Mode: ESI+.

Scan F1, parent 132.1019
# very strong
86.0960 [C5H12N+],132.1020 [C6H14NO2+ precursor]
# medium
113.9651
Result: C6H14NO2+; most likely C6H13NO2 as [M+H]+. No structure assigned. Class: Carboxylic acids and derivatives. Eluted at 0.4 min.
Chance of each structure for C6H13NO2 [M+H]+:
- Leucine, CC(C)CC(N)C(=O)O, p=0.46
- Isoleucine, CCC(C)C(N)C(=O)O, p=0.10
- none of these, p=0.44

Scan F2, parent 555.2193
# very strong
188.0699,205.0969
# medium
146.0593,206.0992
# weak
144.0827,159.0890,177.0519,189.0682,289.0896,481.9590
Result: Unassigned. Eluted at 1.4 min.

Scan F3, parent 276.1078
# very strong
144.1012 [C7H14NO2+],276.1078 [C11H18NO7+ precursor]
# strong
190.1075 [C8H16NO4+]
# medium
84.0795 [C5H10N+],102.0923 [C5H12NO+],145.1015,148.0960 [C6H14NO3+],172.0987,258.0990 [C11H16NO6+]
# weak
130.0829,177.0541 [C10H9O3+],198.0747 [C9H12NO4+],234.0953 [C9H16NO6+],240.0856 [C11H14NO5+]
Result: Composition C11H18NO7+; not identified further. Eluted at 1.4 min.

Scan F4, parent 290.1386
# very strong
290.1378 [C16H20NO4+ precursor]
# strong
202.0866 [C12H12NO2+],230.1179 [C14H16NO2+],272.1266 [C16H18NO3+]
# medium
144.0788,172.0748 [C11H10NO+],200.0691 [C12H10NO2+],229.0816,231.1224
# weak
190.0874 [C11H12NO2+],203.0878,232.0940,239.0979,244.1254
Result: C16H20NO4+; most likely C16H19NO4 as [M+H]+. No structure assigned. Class: Quinolines and derivatives. Eluted at 1.7 min.

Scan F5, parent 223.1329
# very strong
149.0594 [C9H9O2+],167.0701 [C9H11O3+],205.1203 [C13H17O2+],223.1336 [C13H19O3+ precursor]
# strong
159.1165 [C12H15+]
# medium
81.0729,85.0294 [C4H5O2+],97.0639 [C6H9O+],113.0248,121.0654 [C8H9O+],137.0604 [C8H9O2+],163.1105 [C11H15O+],187.1126 [C13H15O+],206.1244
Result: Composition C13H19O3+; not identified further. Eluted at 1.9 min.

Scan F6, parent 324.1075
# very strong
177.0543 [C10H9O3+]
# medium
145.0276 [C9H5O2+],178.0577
# weak
117.0338 [C8H5O+],322.1908
Result: Composition C15H18NO7+; not identified further. Eluted at 2.0 min.

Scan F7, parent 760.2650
# very strong
273.0739 [C15H13O5+]
# strong
435.1261 [C21H23O10+],581.1846 [C27H33O14+]
# medium
147.0667,153.0187 [C7H5O4+],274.0763,297.0676,582.2033 [C23H36NO16+]
# weak
85.0320,129.0536 [C6H9O3+],315.0840 [C17H15O6+],435.0786,563.1786,743.2469
Result: C33H46NO19+; most likely C33H42O19 as [M+NH4]+. No structure assigned. Class: Flavonoids. Eluted at 2.0 min.
Chance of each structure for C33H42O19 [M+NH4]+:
- CC1OC(OCC2OC(Oc3cc(O)c4c(c3)OC(c3ccc(OC5OC(CO)C(O)C(O)C5O)cc3)CC4=O)C(O)C(O)C2O)C(O)C(O)C1O, p=0.16
- CC1OC(OC2C(Oc3cc(O)c4c(c3)OC(c3ccc(O)cc3)CC4=O)OC(CO)C(O)C2O)C(O)C(O)C1OC1OC(CO)C(O)C(O)C1O, p=0.11
- CC1OC(OC2C(Oc3cc(O)c4c(c3)OC(c3ccc(OC5OC(CO)C(O)C(O)C5O)cc3)CC4=O)OC(CO)C(O)C2O)C(O)C(O)C1O, p=0.09
- none of these, p=0.64

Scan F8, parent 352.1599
# very strong
127.0381 [C6H7O3+],145.0491 [C6H9O4+],249.0602 [C9H13O8+]
# strong
85.0262,105.0182 [C3H5O4+],159.0287 [C6H7O5+],231.0502
# medium
81.0327 [C5H5O+],86.0940,87.0077 [C3H3O3+],99.0399,128.0430,147.0234,177.0412
Result: C14H26NO9+; most likely C14H22O9 as [M+NH4]+. No structure assigned. Eluted at 2.1 min.
Chance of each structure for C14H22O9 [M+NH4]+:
- CC(C)=CCOC1OC(COC(=O)CC(=O)O)C(O)C(O)C1O (in silico), p=0.08
- C=CC(C)(C)OC1OC(COC(=O)CC(=O)O)C(O)C(O)C1O (in silico), p=0.03
- none of these, p=0.89

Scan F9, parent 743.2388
# very strong
273.0756 [C15H13O5+]
# medium
271.0581 [C15H11O5+],274.0802,315.0887 [C10H19O11+],435.1292 [C21H23O10+],581.1859 [C27H33O14+],741.2318
# weak
85.0281 [C4H5O2+],129.0544 [C6H9O3+],153.0201,195.0280 [C9H7O5+],339.0941 [C12H19O11+],401.1224 [C21H21O8+],582.1929
Result: C33H43O19+; most likely C33H42O19 as [M+H]+. No structure assigned. Class: Flavonoids. Eluted at 2.1 min.

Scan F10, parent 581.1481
# very strong
581.1510 [C26H29O15+ precursor]
# strong
329.0653 [C17H13O7+]
# medium
299.0547 [C16H11O6+],330.0696,413.0894,431.0940 [C21H19O10+],449.1044 [C21H21O11+]
# weak
177.0555,300.0594,353.0636 [C19H13O7+],359.0709,369.1170,383.0827,395.0785 [C14H19O13+]
Result: Level 3: C26H28O15 | [M+H]+ | 2''-O-beta-D-Xylopyranosylorientin or isomer | O=c1cc(-c2ccc(O)c(O)c2)oc2c(C3OC(CO)C(O)C(O)C3OC3OCC(O)C(O)C3O)c(O)cc(O)c12. Belongs to Phenylpropanoids and polyketides > Flavonoids. Eluted at 2.2 min.

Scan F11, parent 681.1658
# very strong
681.1671 [C30H33O18+ precursor]
# strong
307.0565,325.0718 [C18H13O6+],379.0827 [C21H15O7+],457.1105 [C23H21O10+],663.1569 [C30H31O17+]
# medium
317.1487,337.0742 [C12H17O11+],355.0841 [C12H19O12+],361.0657,391.0828,403.0750,421.0877 [C23H17O8+],439.1100 [C16H23O14+]
Result: C30H33O18+; most likely C30H32O18 as [M+H]+. No structure assigned. Eluted at 2.2 min.
Chance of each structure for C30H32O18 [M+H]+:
- O=C(O)CC(=O)OCC1OC(c2c(O)c(C3OC(CO)C(O)C(O)C3O)c3oc(-c4ccc(O)cc4)cc(=O)c3c2O)C(O)C(O)C1O (in silico), p=0.08
- O=C(O)CC(=O)OC1C(CO)OC(c2c(O)c(C3OC(CO)C(O)C(O)C3O)c3oc(-c4ccc(O)cc4)cc(=O)c3c2O)C(O)C1O, p=0.05
- O=C(O)CC(=O)OCC1OC(c2c(O)c(C3OC(CO)C(O)C(O)C3O)c(O)c3c(=O)cc(-c4ccc(O)cc4)oc23)C(O)C(O)C1O (in silico), p=0.05
- none of these, p=0.82

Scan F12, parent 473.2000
# very strong
225.1489 [C13H21O3+]
# strong
123.1157 [C9H15+],207.1374 [C13H19O2+]
# medium
85.0280 [C4H5O2+],105.0178 [C3H5O4+],147.1172 [C11H15+],189.1270 [C13H17O+],208.1421,226.1532
# weak
145.0510,149.0946 [C10H13O+],159.0302,177.0547 [C10H9O3+],231.0492 [C9H11O7+]
Result: Composition C22H33O11+; not identified further. Eluted at 2.3 min.

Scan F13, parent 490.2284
# very strong
189.1268 [C13H17O+],207.1386 [C13H19O2+]
# strong
147.1165 [C11H15+],225.1485 [C13H21O3+]
# medium
123.1149,163.1128 [C11H15O+],190.1299,208.1432
# weak
119.0818,121.0998 [C9H13+],151.0739 [C9H11O2+],175.1118 [C12H15O+],207.0736,289.0516
Result: C22H36NO11+; most likely C22H32O11 as [M+NH4]+. No structure assigned. Eluted at 2.3 min.

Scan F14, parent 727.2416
# very strong
273.0752 [C15H13O5+]
# medium
85.0277 [C4H5O2+],129.0555 [C6H9O3+],147.0654 [C6H11O4+],153.0178 [C7H5O4+],274.0811,419.1353
# weak
111.0420,163.0620,219.0300 [C11H7O5+],239.0933,315.0880 [C17H15O6+],383.1185 [C14H23O12+],401.1222 [C21H21O8+]
Result: C33H43O18+; most likely C33H42O18 as [M+H]+. No structure assigned. Class: Flavonoids. Eluted at 2.6 min.
Chance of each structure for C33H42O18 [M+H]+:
- Naringin 6''-rhamnoside, CC1OC(OCC2OC(Oc3cc(O)c4c(c3)OC(c3ccc(O)cc3)CC4=O)C(OC3OC(C)C(O)C(O)C3O)C(O)C2O)C(O)C(O)C1O, p=0.16
- CC1OC(OC2C(OC3C(Oc4cc(O)c5c(c4)OC(c4ccc(O)cc4)CC5=O)OC(CO)C(O)C3O)OC(C)C(O)C2O)C(O)C(O)C1O (in silico), p=0.04
- none of these, p=0.80

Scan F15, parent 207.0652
# very strong
207.0658 [C11H11O4+ precursor]
# strong
147.0435 [C9H7O2+],175.0377 [C10H7O3+]
# medium
91.0553 [C7H7+],119.0482 [C8H7O+]
# weak
117.0644,118.0444,132.0205,149.0229 [C8H5O3+],164.0526,175.1016,176.0431,179.0689 [C10H11O3+],180.0717
Result: Composition C11H11O4+; not identified further. Class: Cinnamic acids and derivatives. Eluted at 2.8 min.

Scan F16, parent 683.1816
# very strong
377.0867 [C18H17O9+]
# strong
273.0750 [C15H13O5+]
# medium
127.0393 [C6H7O3+],153.0195,177.0519,207.0640 [C11H11O4+],319.0370,347.0440 [C9H15O14+],378.0890,683.1763 [C30H35O18+ precursor]
# weak
129.0549 [C6H9O3+],195.0291 [C9H7O5+],231.0622,274.0820
Result: Composition C30H35O18+; not identified further. Eluted at 3.0 min.

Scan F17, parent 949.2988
# very strong
207.0653 [C11H11O4+]
# medium
175.0383 [C10H7O3+],208.0668,369.1163 [C17H21O9+]
# weak
351.1073 [C17H19O8+],353.1253 [C17H21O8+],370.1182,641.1876,787.2434 [C38H43O18+]
Result: C44H53O23+; most likely C44H52O23 as [M+H]+. No structure assigned. Eluted at 3.0 min.

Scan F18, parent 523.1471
# very strong
207.0663 [C11H11O4+]
# medium
175.0375 [C10H7O3+],369.1160 [C17H21O9+]
# weak
119.0485 [C8H7O+],147.0423 [C9H7O2+],149.1298,169.0782,179.0676,207.0208,208.0667,370.1223,507.5005
Result: C24H27O13+; most likely C24H26O13 as [M+H]+. No structure assigned. Class: Organooxygen compounds. Eluted at 3.1 min.

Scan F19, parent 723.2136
# very strong
271.0594 [C15H11O5+]
# strong
723.2123 [C33H39O18+ precursor]
# medium
272.0619
Result: Composition C33H39O18+; not identified further. Class: Flavonoids. Eluted at 3.2 min.

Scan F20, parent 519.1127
# very strong
271.0604 [C15H11O5+]
# strong
519.1143 [C24H23O13+ precursor]
# medium
272.0632
# weak
207.0670,273.0671
Result: Composition C24H23O13+; not identified further. Eluted at 3.2 min.

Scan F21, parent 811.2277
# very strong
231.0517,273.0770 [C15H13O5+]
# strong
127.0386 [C6H7O3+],153.0204,249.0607 [C9H13O8+],665.1699 [C30H33O17+],811.2335 [C36H43O21+ precursor]
# medium
97.0281 [C5H5O2+],109.0295 [C6H5O2+],274.0813,401.1242 [C21H21O8+],420.1379,613.1508 [C30H29O14+],809.2880
Result: C36H43O21+; most likely C36H42O21 as [M+H]+. No structure assigned. Eluted at 3.4 min.

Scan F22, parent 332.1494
# very strong
149.0608 [C9H9O2+]
# medium
85.0328,150.0633
# weak
109.0278 [C6H5O2+],111.0569,153.0152,170.9945,241.0223,270.0297,288.8741,289.9327,317.1326,319.0645,323.0442
Result: Composition C18H22NO5+; not identified further. Eluted at 3.4 min.

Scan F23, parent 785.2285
# very strong
207.0651 [C11H11O4+],271.0601 [C15H11O5+]
# medium
175.0388 [C10H7O3+],272.0643,785.2300 [C38H41O18+ precursor]
# weak
208.0695
Result: Composition C38H41O18+; not identified further. Class: Flavonoids. Eluted at 3.6 min.

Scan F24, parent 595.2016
# very strong
287.0934 [C16H15O5+]
# medium
127.0400 [C6H7O3+],129.0551 [C6H9O3+],135.0827,175.0421,177.0561,285.0717,288.0918,593.1920
# weak
150.1373,171.0309,313.2243,365.1335,509.1261 [C23H25O13+]
Result: Composition C28H35O14+; not identified further. Eluted at 3.6 min.

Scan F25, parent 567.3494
# very strong
567.3524 [C27H47N6O7+ precursor]
# strong
242.1146,355.1958
# medium
224.1030 [C10H14N3O3+],327.2032,337.1057,454.2695 [C26H36N3O4+]
# weak
157.0992,185.0926 [C8H13N2O3+],258.1477 [C16H20NO2+],270.1818 [C13H24N3O3+],357.2097,426.2755 [C25H36N3O3+],539.3605
Result: C27H47N6O7+; most likely C27H46N6O7 as [M+H]+. No structure assigned. Class: Carboxylic acids and derivatives. Eluted at 3.7 min.
Chance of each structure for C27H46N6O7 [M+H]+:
- Cyclo(glycylleucylvalylleucylprolylseryl), CC(C)CC1N=C(O)C(C(C)C)N=C(O)C(CC(C)C)N=C(O)CN=C(O)C(CO)N=C(O)C2CCCN2C1=O, p=0.09
- CCC(C)C1NC(=O)CNC(=O)C(CO)NC(=O)C2CCCN2C(=O)C(C(C)CC)NC(=O)C(C(C)C)NC1=O (in silico), p=0.06
- none of these, p=0.85

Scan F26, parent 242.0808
# very strong
242.0803 [C14H12NO3+ precursor]
# medium
227.0583
# weak
131.0518,168.0801 [C12H10N+],169.0852,172.0765 [C11H10NO+],181.0520,185.0442,196.0750 [C13H10NO+],199.0626,199.9693,200.0712 [C12H10NO2+],218.0804,230.1187
Result: C14H12NO3+; most likely C14H11NO3 as [M+H]+. No structure assigned. Class: Quinolines and derivatives. Eluted at 4.2 min.
Chance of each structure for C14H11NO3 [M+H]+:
- 1,3-dihydroxy-N-methylacridone, Cn1c2ccccc2c(=O)c2c(O)cc(O)cc21, p=0.49
- 3,8-dihydroxy-5-methylphenanthridin-6-one, Cn1c(=O)c2cc(O)ccc2c2ccc(O)cc21, p=0.06
- 1,3-dihydroxy-8-methyl-10H-acridin-9-one, Cc1cccc2[nH]c3cc(O)cc(O)c3c(=O)c12, p=0.05
- none of these, p=0.40

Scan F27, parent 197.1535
# very strong
179.1423 [C12H19O+],197.1531 [C12H21O2+ precursor]
# strong
95.0876,161.1326 [C12H17+]
# medium
81.0698 [C6H9+],119.0854 [C9H11+],133.1037,137.1305
# weak
85.0297 [C4H5O2+],105.0484,123.1210,127.0748 [C7H11O2+],176.0242,191.0555
Result: Composition C12H21O2+; not identified further. Eluted at 4.3 min.

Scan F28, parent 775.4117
# very strong
775.4108 [C38H56N8NaO8+ precursor]
# medium
161.1001,165.0900 [C10H13O2+]
# weak
133.0658 [C9H9O+],189.9237,192.1077 [C5H14N5O3+],241.1729,395.0237,473.3135,585.3356,697.1971,709.1891,728.2489,747.4230
Result: C38H56N8NaO8+; most likely C38H56N8O8 as [M+Na]+. No structure assigned. This ion alone may not settle the call. Eluted at 4.6 min.

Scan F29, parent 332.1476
# very strong
149.0598 [C9H9O2+]
# medium
150.0676,163.0408
# weak
79.0561,127.0101,135.1170 [C10H15+],145.0278 [C9H5O2+],149.0299,153.1269 [C10H17O+],184.9159,196.9678,264.0800,264.9602,314.0462
Result: Composition C18H22NO5+; not identified further. Eluted at 4.8 min.

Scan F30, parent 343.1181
# very strong
343.1185 [C19H19O6+ precursor]
# strong
313.0707 [C17H13O6+]
# weak
153.0169 [C7H5O4+],181.0137 [C8H5O5+],285.0768 [C16H13O5+],314.0725,327.0853 [C18H15O6+],328.0953
Result: [M+H]+ of C19H18O6. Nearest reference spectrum 6-Demethoxytangeretin, COc1ccc(-c2cc(=O)c3c(OC)cc(OC)c(OC)c3o2)cc1; the fit is partial, so an isomer is as likely. Eluted at 4.9 min.

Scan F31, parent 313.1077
# very strong
313.1065 [C18H17O5+ precursor]
# medium
149.0601 [C9H9O2+],298.0815
# weak
105.0362,240.0811,245.0638,254.0569,255.0651 [C15H11O4+],269.0822 [C16H13O4+],270.1010,271.0842,297.0721,300.0849,306.9347
Result: C18H17O5+; most likely C18H16O5 as [M+H]+. No structure assigned. Class: Flavonoids. Eluted at 5.2 min.

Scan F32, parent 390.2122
# very strong
373.1842 [C18H29O8+]
# strong
187.0974 [C9H15O4+]
# medium
374.1877
# weak
111.0445 [C6H7O2+],169.0859 [C9H13O3+],227.1287 [C12H19O4+],245.1357 [C12H21O5+],390.2109 [C18H32NO8+ precursor]
Result: C18H32NO8+; most likely C18H28O8 as [M+NH4]+. No structure assigned. Eluted at 5.2 min.
Chance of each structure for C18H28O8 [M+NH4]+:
- O=C1CCCCC(=O)OCCCOC(=O)CCCCC(=O)OCCCO1 (in silico), p=0.09
- CC1COC(=O)CCCCC(=O)OC(C)COC(=O)CCCCC(=O)O1 (in silico), p=0.05
- CC1COC(=O)CCCCC(=O)OCC(C)OC(=O)CCCCC(=O)O1 (in silico), p=0.03
- none of these, p=0.83

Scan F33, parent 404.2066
# very strong
105.0697 [C8H9+]
# strong
121.0648 [C8H9O+],267.1211 [C14H19O5+],387.1821 [C22H27O6+]
# medium
106.0737,122.0695,129.0522,147.0638 [C6H11O4+],281.0962,373.0919,388.1846
# weak
91.0534 [C7H7+],105.0455,148.0691
Result: C22H30NO6+; most likely C22H26O6 as [M+NH4]+. No structure assigned. Eluted at 5.4 min.
Chance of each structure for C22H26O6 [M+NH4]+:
- Cc1ccc(C2OC3COC(c4ccc(C)cc4)OC3C(C(O)CO)O2)cc1, p=0.47
- CC1(c2ccccc2)OC2COC(C)(c3ccccc3)OC2C(C(O)CO)O1, p=0.05
- Cc1ccc(C2OCC(C3OC(c4ccc(C)cc4)OC3C(O)CO)O2)cc1, p=0.05
- Cc1ccc(C2OCC(C(O)C(O)C3COC(c4ccc(C)cc4)O3)O2)cc1, p=0.04
- Cc1ccccc1C1OC2COC(c3ccccc3C)OC2C(C(O)CO)O1, p=0.03
- none of these, p=0.36

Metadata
Sample origin: Citrus sinensis
Instrument: maXis 4G
Preparation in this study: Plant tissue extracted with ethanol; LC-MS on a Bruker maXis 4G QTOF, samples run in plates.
Health: Unclassified
Strain: Ruby Red
Hlb disease rating: 1
Material: Leaf
Genotype: rootstock: 897 (Cleo x Flying Dragon Trifoliate)
Study: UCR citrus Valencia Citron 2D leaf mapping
